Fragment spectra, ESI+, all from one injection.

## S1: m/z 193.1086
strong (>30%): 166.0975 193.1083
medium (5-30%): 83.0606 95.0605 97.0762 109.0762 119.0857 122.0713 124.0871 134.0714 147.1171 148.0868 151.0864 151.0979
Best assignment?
Tentative composition C9H13N4O+. Confidence 0.60. Eluted at 0.5 min.
Peak assignments: 83.0606 = C4H7N2+ | 95.0605 = C5H7N2+ (C4H6N2O lost) | 97.0762 = C5H9N2+ (C4H4N2O lost) | 109.0762 = C6H9N2+ (C3H4N2O lost) | 122.0713 = C6H8N3+ (C3H5NO lost) | 124.0871 = C6H10N3+ (C3H3NO lost) | 134.0714 = C7H8N3+ (C2H5NO lost) | 148.0868 = C8H10N3+ (CH3NO lost) | 151.0864 = C8H11N2O+ (CH2N2 lost) | 151.0979 = C7H11N4+ (C2H2O lost) | 166.0975 = C8H12N3O+ (HCN lost) | 193.1083 = C9H13N4O+ (precursor)

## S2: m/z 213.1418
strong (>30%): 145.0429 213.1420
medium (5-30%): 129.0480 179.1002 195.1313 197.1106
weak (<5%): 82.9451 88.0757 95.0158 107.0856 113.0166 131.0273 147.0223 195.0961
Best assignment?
Unknown. Eluted at 5.0 min.

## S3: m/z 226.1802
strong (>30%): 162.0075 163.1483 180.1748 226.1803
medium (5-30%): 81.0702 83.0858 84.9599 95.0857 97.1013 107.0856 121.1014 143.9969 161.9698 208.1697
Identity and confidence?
Composition C13H24NO2+; not identified further. Confidence 1.00. Eluted at 7.4 min.
Peak assignments: 81.0702 = C6H9+ | 83.0858 = C6H11+ | 95.0857 = C7H11+ | 97.1013 = C7H13+ | 107.0856 = C8H11+ | 121.1014 = C9H13+ | 163.1483 = C12H19+ (CH5NO2 lost) | 180.1748 = C12H22N+ (CH2O2 lost) | 208.1697 = C13H22NO+ (H2O lost) | 226.1803 = C13H24NO2+ (precursor)

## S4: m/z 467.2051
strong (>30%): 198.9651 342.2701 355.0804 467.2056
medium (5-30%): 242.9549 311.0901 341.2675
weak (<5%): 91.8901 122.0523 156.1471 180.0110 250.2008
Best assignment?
Unassigned. Eluted at 9.3 min.

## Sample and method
Acquired on: Q Exactive
Sample: blank or medium control
Study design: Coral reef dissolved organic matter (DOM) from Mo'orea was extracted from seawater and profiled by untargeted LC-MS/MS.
Method: Q Exactive LC-MS/MS, PPL extract
Title: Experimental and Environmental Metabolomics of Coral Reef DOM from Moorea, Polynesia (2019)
